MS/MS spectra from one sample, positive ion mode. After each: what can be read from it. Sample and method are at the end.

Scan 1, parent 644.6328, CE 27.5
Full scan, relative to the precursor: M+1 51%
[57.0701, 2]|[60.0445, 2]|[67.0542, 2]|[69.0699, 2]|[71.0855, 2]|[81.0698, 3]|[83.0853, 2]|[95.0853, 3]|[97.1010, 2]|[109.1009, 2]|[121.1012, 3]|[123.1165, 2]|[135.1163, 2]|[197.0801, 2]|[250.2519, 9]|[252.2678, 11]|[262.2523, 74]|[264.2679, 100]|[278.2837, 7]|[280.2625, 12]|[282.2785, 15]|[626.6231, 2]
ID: Lipid: Cer 43:2;O2 (C43H83NO3, [M+H-H2O]+). Eluted at 22.5 min.
Fragment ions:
  282.2785 C18H36NO+
  280.2625 C18H34NO+
  278.2837 C19H36N+
  264.2679 C18H34N+
  262.2523 C18H32N+
  252.2678 C17H34N+
  250.2519 C17H32N+

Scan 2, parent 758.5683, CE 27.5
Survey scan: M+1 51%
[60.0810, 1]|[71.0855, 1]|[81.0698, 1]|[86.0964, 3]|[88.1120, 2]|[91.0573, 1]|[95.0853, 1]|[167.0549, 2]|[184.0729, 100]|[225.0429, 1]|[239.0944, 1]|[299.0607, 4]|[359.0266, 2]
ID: Fragments are those of a phosphatidylcholine. Mass fits PC 34:2, C42H80NO8P, as [M+H]+. Eluted at 22.5 min.

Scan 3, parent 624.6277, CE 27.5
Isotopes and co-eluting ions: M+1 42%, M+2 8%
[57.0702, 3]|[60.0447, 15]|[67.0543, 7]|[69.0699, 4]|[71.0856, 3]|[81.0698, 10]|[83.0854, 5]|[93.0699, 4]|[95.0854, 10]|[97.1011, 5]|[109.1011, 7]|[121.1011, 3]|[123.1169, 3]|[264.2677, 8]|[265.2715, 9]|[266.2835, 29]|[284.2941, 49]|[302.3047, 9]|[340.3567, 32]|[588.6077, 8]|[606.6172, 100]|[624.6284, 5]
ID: C40H81NO3, [M+H]+: Cer 40:0;O2 or an isomer (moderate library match). Compound class: ceramide. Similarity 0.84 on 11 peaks. Eluted at 22.5 min.
Fragment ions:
  624.6284 precursor
  606.6172 C40H80NO2+ (loss of H2O)
  588.6077 C40H78NO+ (loss of 2 H2O)
  340.3567 C22H46NO+
  302.3047 C18H40NO2+
  284.2941 C18H38NO+
  266.2835 C18H36N+
  123.1169 C9H15+
  109.1011 C8H13+
  97.1011 C7H13+
  95.0854 C7H11+

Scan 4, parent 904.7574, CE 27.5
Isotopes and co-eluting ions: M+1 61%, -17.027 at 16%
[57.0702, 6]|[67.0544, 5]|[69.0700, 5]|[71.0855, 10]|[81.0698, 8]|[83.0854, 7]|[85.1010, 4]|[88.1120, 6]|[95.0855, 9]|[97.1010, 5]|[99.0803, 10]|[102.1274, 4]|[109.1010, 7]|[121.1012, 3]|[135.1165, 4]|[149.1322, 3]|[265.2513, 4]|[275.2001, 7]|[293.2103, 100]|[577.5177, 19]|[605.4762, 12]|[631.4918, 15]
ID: Ion C55H102NO8+, likely [M+NH4]+ of C55H98O8; structure open. Class: Glycerolipids. (p = 0.93). Eluted at 22.6 min.
Fragment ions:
  631.4918 C39H67O6+
  605.4762 C37H65O6+
  577.5177 C37H69O4+
  293.2103 C18H29O3+
  275.2001 C18H27O2+
  109.1010 C8H13+
  99.0803 C6H11O+
  97.1010 C7H13+
  95.0855 C7H11+
  85.1010 C6H13+
  83.0854 C6H11+
  81.0698 C6H9+
  71.0855 C5H11+
  69.0700 C5H9+
  67.0544 C5H7+
  57.0702 C4H9+

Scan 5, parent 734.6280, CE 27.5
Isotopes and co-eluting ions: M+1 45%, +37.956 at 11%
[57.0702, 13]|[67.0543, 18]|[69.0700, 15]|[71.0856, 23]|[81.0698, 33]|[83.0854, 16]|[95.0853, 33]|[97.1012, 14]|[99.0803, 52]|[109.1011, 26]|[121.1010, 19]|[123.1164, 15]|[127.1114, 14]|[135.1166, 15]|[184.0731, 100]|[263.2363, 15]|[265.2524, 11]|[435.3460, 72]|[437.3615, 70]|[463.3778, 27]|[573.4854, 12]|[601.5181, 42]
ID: [M+NH4]+ of TG 42:3, C45H80O6 (rule-based lipid annotation). Eluted at 22.6 min.
Fragment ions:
  601.5181 C39H69O4+ (loss of C6H15NO2)
  573.4854 C37H65O4+ (loss of C8H19NO2)
  463.3778 C29H51O4+
  437.3615 C27H49O4+
  435.3460 C27H47O4+
  265.2524 C18H33O+
  263.2363 C18H31O+
  135.1166 C10H15+
  127.1114 C8H15O+
  123.1164 C9H15+
  121.1010 C9H13+
  109.1011 C8H13+
  99.0803 C6H11O+
  97.1012 C7H13+
  95.0853 C7H11+
  83.0854 C6H11+
  81.0698 C6H9+
  71.0856 C5H11+
  69.0700 C5H9+
  67.0543 C5H7+
  57.0702 C4H9+

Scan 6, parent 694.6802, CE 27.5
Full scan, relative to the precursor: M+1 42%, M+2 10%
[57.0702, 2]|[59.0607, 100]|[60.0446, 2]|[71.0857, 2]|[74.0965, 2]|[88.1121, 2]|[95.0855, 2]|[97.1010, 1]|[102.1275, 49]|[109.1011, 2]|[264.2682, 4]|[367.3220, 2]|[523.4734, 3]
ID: Ion C43H88N3O3+; neutral C43H87N3O3, RDBE 2; structure open. Eluted at 22.6 min.
Fragment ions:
  102.1275 C6H16N+
  59.0607 C2H7N2+

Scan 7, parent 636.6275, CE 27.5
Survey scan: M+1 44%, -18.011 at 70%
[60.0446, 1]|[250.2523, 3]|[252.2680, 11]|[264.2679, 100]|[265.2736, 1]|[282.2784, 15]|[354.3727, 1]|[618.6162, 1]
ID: Fragments are those of a ceramide. Mass fits Cer 18:1;O2/23:0, C41H81NO3, as [M+H]+. Eluted at 22.6 min.
Fragment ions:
  282.2784 C18H36NO+
  264.2679 C18H34N+
  252.2680 C17H34N+

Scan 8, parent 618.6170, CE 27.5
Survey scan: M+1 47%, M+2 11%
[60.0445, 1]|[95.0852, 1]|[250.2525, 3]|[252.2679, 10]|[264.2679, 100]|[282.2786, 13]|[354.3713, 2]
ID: Lipid: Cer 18:1;O2/23:0 (C41H81NO3, [M+H-H2O]+). Eluted at 22.6 min.
Fragment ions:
  282.2786 C18H36NO+
  264.2679 C18H34N+
  252.2679 C17H34N+

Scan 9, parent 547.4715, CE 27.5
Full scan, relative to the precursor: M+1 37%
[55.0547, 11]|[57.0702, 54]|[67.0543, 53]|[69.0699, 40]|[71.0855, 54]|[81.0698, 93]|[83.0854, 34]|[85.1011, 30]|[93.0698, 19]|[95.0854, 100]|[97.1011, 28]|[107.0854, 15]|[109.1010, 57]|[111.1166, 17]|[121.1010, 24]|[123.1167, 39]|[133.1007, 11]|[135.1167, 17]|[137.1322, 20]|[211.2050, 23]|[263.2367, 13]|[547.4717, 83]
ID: Ion formula C35H63O4+; adduct and structure open. Class: Glycerolipids. (p = 0.99). Eluted at 22.6 min.
Fragment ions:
  547.4717 precursor
  263.2367 C18H31O+
  211.2050 C14H27O+
  137.1322 C10H17+
  135.1167 C10H15+
  133.1007 C10H13+
  123.1167 C9H15+
  121.1010 C9H13+
  111.1166 C8H15+
  109.1010 C8H13+
  107.0854 C8H11+
  97.1011 C7H13+
  95.0854 C7H11+
  93.0698 C7H9+
  85.1011 C6H13+
  83.0854 C6H11+
  81.0698 C6H9+
  71.0855 C5H11+
  69.0699 C5H9+
  67.0543 C5H7+
  57.0702 C4H9+
  55.0547 C4H7+

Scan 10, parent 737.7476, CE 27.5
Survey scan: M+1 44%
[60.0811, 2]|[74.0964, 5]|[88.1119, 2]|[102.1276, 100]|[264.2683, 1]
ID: Best formula C47H96N2O3 as [M+H]+; not identified further. Eluted at 22.6 min.
Fragment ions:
  102.1276 C6H16N+
  74.0964 C4H12N+

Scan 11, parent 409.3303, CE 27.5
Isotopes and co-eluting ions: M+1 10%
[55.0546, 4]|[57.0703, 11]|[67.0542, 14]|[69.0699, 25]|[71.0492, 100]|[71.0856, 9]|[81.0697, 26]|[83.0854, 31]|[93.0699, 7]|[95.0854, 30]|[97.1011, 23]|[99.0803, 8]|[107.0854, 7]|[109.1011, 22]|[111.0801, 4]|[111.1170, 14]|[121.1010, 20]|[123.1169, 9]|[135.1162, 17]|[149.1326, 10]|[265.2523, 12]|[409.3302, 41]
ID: Ion formula C25H45O4+; adduct and structure open. May be an in-source fragment. (p = 0.98). Eluted at 22.6 min.
Fragment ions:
  409.3302 precursor
  265.2523 C18H33O+ (loss of C7H12O3)
  149.1326 C11H17+
  135.1162 C10H15+
  123.1169 C9H15+
  121.1010 C9H13+
  111.1170 C8H15+
  109.1011 C8H13+
  107.0854 C8H11+
  99.0803 C6H11O+
  97.1011 C7H13+
  95.0854 C7H11+
  93.0699 C7H9+
  83.0854 C6H11+
  81.0697 C6H9+
  71.0856 C5H11+
  71.0492 C4H7O+
  69.0699 C5H9+
  67.0542 C5H7+
  57.0703 C4H9+
  55.0546 C4H7+

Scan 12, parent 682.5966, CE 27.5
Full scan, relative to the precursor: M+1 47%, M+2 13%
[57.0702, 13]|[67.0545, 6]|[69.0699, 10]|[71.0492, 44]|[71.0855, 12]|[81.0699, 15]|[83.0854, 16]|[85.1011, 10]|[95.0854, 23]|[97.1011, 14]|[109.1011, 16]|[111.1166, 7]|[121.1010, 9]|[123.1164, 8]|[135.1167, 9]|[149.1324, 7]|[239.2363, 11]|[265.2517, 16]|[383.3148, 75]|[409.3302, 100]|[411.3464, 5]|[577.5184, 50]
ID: Level 3: TG 38:1 | C41H76O6 | [M+NH4]+. Eluted at 22.6 min.
Fragment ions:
  577.5184 C37H69O4+ (loss of C4H11NO2)
  411.3464 C25H47O4+
  409.3302 C25H45O4+
  383.3148 C23H43O4+
  265.2517 C18H33O+
  239.2363 C16H31O+
  149.1324 C11H17+
  135.1167 C10H15+
  123.1164 C9H15+
  121.1010 C9H13+
  111.1166 C8H15+
  109.1011 C8H13+
  97.1011 C7H13+
  95.0854 C7H11+
  85.1011 C6H13+
  83.0854 C6H11+
  81.0699 C6H9+
  71.0855 C5H11+
  71.0492 C4H7O+
  69.0699 C5H9+
  67.0545 C5H7+
  57.0702 C4H9+

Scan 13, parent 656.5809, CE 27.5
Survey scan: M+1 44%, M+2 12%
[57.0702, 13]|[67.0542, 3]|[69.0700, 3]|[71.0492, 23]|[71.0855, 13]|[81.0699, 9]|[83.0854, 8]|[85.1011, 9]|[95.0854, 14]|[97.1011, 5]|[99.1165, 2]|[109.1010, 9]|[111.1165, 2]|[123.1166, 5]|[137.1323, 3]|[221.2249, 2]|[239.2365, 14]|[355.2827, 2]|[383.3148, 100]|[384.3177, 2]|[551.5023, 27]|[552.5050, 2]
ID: Ion C39H78NO6+, likely [M+NH4]+ of C39H74O6; structure open. Class: Glycerolipids. (p = 1.00). Eluted at 22.6 min.
Fragment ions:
  551.5023 C35H67O4+ (loss of C4H11NO2)
  383.3148 C23H43O4+
  239.2365 C16H31O+
  123.1166 C9H15+
  109.1010 C8H13+
  97.1011 C7H13+
  95.0854 C7H11+
  85.1011 C6H13+
  83.0854 C6H11+
  81.0699 C6H9+
  71.0855 C5H11+
  71.0492 C4H7O+
  57.0702 C4H9+

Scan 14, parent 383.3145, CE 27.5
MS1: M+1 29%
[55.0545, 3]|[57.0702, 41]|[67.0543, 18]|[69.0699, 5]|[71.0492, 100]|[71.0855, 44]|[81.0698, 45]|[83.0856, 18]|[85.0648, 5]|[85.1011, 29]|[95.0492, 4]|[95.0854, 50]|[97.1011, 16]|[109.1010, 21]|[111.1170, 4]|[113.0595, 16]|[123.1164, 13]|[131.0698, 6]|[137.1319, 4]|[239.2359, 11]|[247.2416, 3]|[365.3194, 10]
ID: Ion formula C23H43O4+; adduct and structure open. Class: Glycerolipids. (p = 1.00) Co-elutes with scan 12, which gives this ion as a fragment: possibly formed in the source. Eluted at 22.7 min.
Fragment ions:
  239.2359 C16H31O+ (loss of C7H12O3)
  137.1319 C10H17+
  131.0698 C6H11O3+
  123.1164 C9H15+
  113.0595 C6H9O2+
  111.1170 C8H15+
  109.1010 C8H13+
  97.1011 C7H13+
  95.0854 C7H11+
  85.1011 C6H13+
  85.0648 C5H9O+
  83.0856 C6H11+
  81.0698 C6H9+
  71.0855 C5H11+
  71.0492 C4H7O+
  69.0699 C5H9+
  67.0543 C5H7+
  57.0702 C4H9+

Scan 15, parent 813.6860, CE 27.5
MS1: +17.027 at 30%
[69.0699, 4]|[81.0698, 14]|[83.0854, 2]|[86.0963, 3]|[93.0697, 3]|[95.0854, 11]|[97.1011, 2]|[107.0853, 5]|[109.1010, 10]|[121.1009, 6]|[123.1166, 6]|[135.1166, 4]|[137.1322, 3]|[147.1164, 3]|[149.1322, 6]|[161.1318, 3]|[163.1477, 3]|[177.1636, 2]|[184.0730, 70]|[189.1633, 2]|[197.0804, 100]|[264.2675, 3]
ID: [M+H]+ of SM 42:2;O2, C47H93N2O6P (rule-based lipid annotation). Eluted at 22.7 min.
Fragment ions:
  149.1322 C11H17+
  135.1166 C10H15+
  123.1166 C9H15+
  121.1009 C9H13+
  109.1010 C8H13+
  107.0853 C8H11+
  95.0854 C7H11+
  81.0698 C6H9+
  69.0699 C5H9+

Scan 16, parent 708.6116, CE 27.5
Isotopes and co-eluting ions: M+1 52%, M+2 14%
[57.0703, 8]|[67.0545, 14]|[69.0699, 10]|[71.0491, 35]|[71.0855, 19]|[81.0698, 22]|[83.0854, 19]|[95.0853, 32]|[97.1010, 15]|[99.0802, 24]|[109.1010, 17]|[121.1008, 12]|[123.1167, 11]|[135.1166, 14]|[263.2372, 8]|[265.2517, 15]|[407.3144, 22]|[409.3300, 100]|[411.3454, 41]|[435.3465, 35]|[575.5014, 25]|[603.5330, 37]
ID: triacylglycerol; TG 40:2; C43H78O6; [M+NH4]+. Eluted at 22.7 min.
Fragment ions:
  603.5330 C39H71O4+ (loss of C4H11NO2)
  575.5014 C37H67O4+ (loss of C6H15NO2)
  435.3465 C27H47O4+
  411.3454 C25H47O4+
  409.3300 C25H45O4+
  407.3144 C25H43O4+
  265.2517 C18H33O+
  263.2372 C18H31O+
  135.1166 C10H15+
  123.1167 C9H15+
  121.1008 C9H13+
  109.1010 C8H13+
  99.0802 C6H11O+
  97.1010 C7H13+
  95.0853 C7H11+
  83.0854 C6H11+
  81.0698 C6H9+
  71.0855 C5H11+
  71.0491 C4H7O+
  69.0699 C5H9+
  67.0545 C5H7+
  57.0703 C4H9+

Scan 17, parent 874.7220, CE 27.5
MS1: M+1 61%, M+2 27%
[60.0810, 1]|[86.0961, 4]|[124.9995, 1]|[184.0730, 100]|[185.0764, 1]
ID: [M+H]+ of PC 42:0, C50H100NO8P (rule-based lipid annotation). Eluted at 22.7 min.

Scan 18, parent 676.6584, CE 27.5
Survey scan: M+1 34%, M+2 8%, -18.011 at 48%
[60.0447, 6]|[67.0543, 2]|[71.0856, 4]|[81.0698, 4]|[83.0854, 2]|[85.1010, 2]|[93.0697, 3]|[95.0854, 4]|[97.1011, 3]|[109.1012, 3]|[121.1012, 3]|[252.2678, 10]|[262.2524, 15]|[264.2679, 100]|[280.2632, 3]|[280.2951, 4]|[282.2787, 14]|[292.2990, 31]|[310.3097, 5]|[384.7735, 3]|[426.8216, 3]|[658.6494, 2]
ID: ceramide; Cer 44:2;O2; C44H85NO3; [M+H]+. Sum composition; the individual chains are not resolved. Eluted at 22.7 min.
Fragment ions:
  310.3097 C20H40NO+
  292.2990 C20H38N+
  282.2787 C18H36NO+
  264.2679 C18H34N+
  262.2524 C18H32N+
  252.2678 C17H34N+
  95.0854 C7H11+
  71.0856 C5H11+
  60.0447 C2H6NO+

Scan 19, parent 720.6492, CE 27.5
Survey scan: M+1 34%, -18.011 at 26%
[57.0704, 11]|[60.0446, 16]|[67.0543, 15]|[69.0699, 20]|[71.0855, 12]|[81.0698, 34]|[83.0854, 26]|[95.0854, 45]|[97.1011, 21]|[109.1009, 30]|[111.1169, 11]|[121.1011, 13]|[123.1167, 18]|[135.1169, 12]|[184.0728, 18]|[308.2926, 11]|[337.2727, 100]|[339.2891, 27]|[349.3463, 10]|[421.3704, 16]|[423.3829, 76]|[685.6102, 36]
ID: Ion formula C45H86NO5+; adduct and structure open. Class: Glycerolipids. (p = 1.00). Eluted at 22.8 min.
Fragment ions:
  685.6102 C45H81O4+ (loss of H2O + NH3)
  423.3829 C27H51O3+
  349.3463 C24H45O+
  339.2891 C21H39O3+
  337.2727 C21H37O3+
  135.1169 C10H15+
  123.1167 C9H15+
  121.1011 C9H13+
  111.1169 C8H15+
  109.1009 C8H13+
  97.1011 C7H13+
  95.0854 C7H11+
  83.0854 C6H11+
  81.0698 C6H9+
  71.0855 C5H11+
  69.0699 C5H9+
  67.0543 C5H7+
  57.0704 C4H9+

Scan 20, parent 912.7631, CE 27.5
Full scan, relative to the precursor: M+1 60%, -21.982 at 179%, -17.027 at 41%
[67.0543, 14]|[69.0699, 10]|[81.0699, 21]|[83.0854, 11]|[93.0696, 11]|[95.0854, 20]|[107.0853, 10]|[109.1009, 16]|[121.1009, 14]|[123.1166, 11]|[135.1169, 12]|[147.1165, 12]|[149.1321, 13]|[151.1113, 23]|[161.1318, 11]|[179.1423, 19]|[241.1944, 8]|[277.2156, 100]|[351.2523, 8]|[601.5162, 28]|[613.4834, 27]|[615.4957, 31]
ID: Best ion formula, uncertain: C57H102NO7+. Eluted at 22.8 min.
Fragment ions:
  615.4957 C39H67O5+
  613.4834 C39H65O5+
  601.5162 C39H69O4+
  351.2523 C21H35O4+
  277.2156 C18H29O2+
  241.1944 C18H25+
  179.1423 C12H19O+
  161.1318 C12H17+
  151.1113 C10H15O+
  149.1321 C11H17+
  147.1165 C11H15+
  135.1169 C10H15+
  123.1166 C9H15+
  121.1009 C9H13+
  109.1009 C8H13+
  107.0853 C8H11+
  95.0854 C7H11+
  93.0696 C7H9+
  83.0854 C6H11+
  81.0699 C6H9+
  69.0699 C5H9+
  67.0543 C5H7+

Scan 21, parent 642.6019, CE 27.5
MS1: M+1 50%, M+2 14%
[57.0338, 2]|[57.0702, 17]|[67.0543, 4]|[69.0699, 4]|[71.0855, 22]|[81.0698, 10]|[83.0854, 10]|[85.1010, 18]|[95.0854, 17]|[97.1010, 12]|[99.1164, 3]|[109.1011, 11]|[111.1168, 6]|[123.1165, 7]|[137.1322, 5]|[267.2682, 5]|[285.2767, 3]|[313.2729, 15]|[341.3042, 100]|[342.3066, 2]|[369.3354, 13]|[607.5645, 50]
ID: Head-group and chain ions give diacylglycerol: DG 18:0_18:0, C39H76O5, [M+NH4]+. Eluted at 22.8 min.
Fragment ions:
  607.5645 C39H75O4+ (loss of H2O + NH3)
  369.3354 C23H45O3+
  341.3042 C21H41O3+
  313.2729 C19H37O3+
  267.2682 C18H35O+
  137.1322 C10H17+
  123.1165 C9H15+
  111.1168 C8H15+
  109.1011 C8H13+
  97.1010 C7H13+
  95.0854 C7H11+
  85.1010 C6H13+
  83.0854 C6H11+
  81.0698 C6H9+
  71.0855 C5H11+
  69.0699 C5H9+
  57.0702 C4H9+

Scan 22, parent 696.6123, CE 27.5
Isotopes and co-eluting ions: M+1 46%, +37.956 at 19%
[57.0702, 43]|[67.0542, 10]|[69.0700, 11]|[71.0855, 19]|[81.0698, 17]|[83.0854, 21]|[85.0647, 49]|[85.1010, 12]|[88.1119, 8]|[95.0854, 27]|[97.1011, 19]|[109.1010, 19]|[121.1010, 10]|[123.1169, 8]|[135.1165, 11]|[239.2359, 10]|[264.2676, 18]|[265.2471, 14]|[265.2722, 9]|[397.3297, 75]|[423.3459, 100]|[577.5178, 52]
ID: triacylglycerol; TG 39:1; C42H78O6; [M+NH4]+. Eluted at 22.8 min.
Fragment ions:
  577.5178 C37H69O4+ (loss of C5H13NO2)
  423.3459 C26H47O4+
  397.3297 C24H45O4+
  264.2676 C18H34N+
  239.2359 C16H31O+
  135.1165 C10H15+
  123.1169 C9H15+
  121.1010 C9H13+
  109.1010 C8H13+
  97.1011 C7H13+
  95.0854 C7H11+
  88.1119 C5H14N+
  85.1010 C6H13+
  85.0647 C5H9O+
  83.0854 C6H11+
  81.0698 C6H9+
  71.0855 C5H11+
  69.0700 C5H9+
  67.0542 C5H7+
  57.0702 C4H9+

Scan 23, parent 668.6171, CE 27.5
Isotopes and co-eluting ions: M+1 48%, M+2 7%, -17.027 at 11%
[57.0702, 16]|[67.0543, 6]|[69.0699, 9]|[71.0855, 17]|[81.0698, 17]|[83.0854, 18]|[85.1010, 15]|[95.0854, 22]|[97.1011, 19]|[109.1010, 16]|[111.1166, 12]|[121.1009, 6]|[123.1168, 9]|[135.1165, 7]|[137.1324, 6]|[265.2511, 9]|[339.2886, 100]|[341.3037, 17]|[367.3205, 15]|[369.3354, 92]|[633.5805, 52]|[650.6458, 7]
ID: diacylglycerol; DG 18:1_20:0; C41H78O5; [M+NH4]+. Chain lengths come from the fragments; sn-positions and double-bond positions are open. Eluted at 22.8 min.
Fragment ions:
  633.5805 C41H77O4+ (loss of H2O + NH3)
  369.3354 C23H45O3+
  367.3205 C23H43O3+
  341.3037 C21H41O3+
  339.2886 C21H39O3+
  137.1324 C10H17+
  135.1165 C10H15+
  123.1168 C9H15+
  121.1009 C9H13+
  111.1166 C8H15+
  109.1010 C8H13+
  97.1011 C7H13+
  95.0854 C7H11+
  85.1010 C6H13+
  83.0854 C6H11+
  81.0698 C6H9+
  71.0855 C5H11+
  69.0699 C5H9+
  67.0543 C5H7+
  57.0702 C4H9+

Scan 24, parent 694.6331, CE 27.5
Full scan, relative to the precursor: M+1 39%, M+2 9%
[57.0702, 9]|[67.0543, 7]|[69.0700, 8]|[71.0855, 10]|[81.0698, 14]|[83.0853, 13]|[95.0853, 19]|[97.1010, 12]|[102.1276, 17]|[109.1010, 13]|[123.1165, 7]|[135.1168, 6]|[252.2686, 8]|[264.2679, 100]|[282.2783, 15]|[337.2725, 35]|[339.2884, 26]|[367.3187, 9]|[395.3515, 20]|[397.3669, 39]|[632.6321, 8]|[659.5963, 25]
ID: Ion formula C43H84NO5+; adduct and structure open. Class: Glycerolipids. (p = 0.99). Eluted at 22.8 min.
Fragment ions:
  659.5963 C43H79O4+ (loss of H2O + NH3)
  632.6321 C42H82NO2+ (loss of CH2O3)
  397.3669 C25H49O3+
  395.3515 C25H47O3+
  339.2884 C21H39O3+
  337.2725 C21H37O3+
  282.2783 C18H36NO+
  264.2679 C18H34N+
  252.2686 C17H34N+
  135.1168 C10H15+
  123.1165 C9H15+
  109.1010 C8H13+
  97.1010 C7H13+
  95.0853 C7H11+
  83.0853 C6H11+
  81.0698 C6H9+
  71.0855 C5H11+
  69.0700 C5H9+
  67.0543 C5H7+
  57.0702 C4H9+

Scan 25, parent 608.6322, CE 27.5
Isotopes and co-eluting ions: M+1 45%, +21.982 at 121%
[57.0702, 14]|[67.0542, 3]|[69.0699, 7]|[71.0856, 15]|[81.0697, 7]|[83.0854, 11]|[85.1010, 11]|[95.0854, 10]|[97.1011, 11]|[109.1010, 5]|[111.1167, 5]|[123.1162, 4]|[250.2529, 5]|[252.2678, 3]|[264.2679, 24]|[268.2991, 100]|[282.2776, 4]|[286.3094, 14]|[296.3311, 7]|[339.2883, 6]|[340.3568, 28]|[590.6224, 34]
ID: Ion C40H82NO2+, likely [M+H]+ of C40H81NO2; structure open. (p = 0.83). Eluted at 22.8 min.
Chance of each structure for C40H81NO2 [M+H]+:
  N-[(2S,3R)-3-hydroxyoctadecan-2-yl]docosanamide, CCCCCCCCCCCCCCCCCCCCCC(=O)NC(C)C(O)CCCCCCCCCCCCCCC, p=30%
  something else, p=70%
Fragment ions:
  590.6224 C40H80NO+ (loss of H2O)
  340.3568 C22H46NO+
  296.3311 C20H42N+
  286.3094 C18H40NO+
  268.2991 C18H38N+
  264.2679 C18H34N+
  250.2529 C17H32N+
  123.1162 C9H15+
  111.1167 C8H15+
  109.1010 C8H13+
  97.1011 C7H13+
  95.0854 C7H11+
  85.1010 C6H13+
  83.0854 C6H11+
  81.0697 C6H9+
  71.0856 C5H11+
  69.0699 C5H9+
  57.0702 C4H9+

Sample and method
Mass spectrometer: Thermo Q Exactive Orbitrap
Method: positive mode
Run type: pooled QC
Sample metadata: material: Heart; chromatography: Reversed phase; Imtakt Cadenza CD-C18 (150 x 2.1mm, 3um); genotype: CHCHD10 S55L Het; treatment: Control Diet
Project: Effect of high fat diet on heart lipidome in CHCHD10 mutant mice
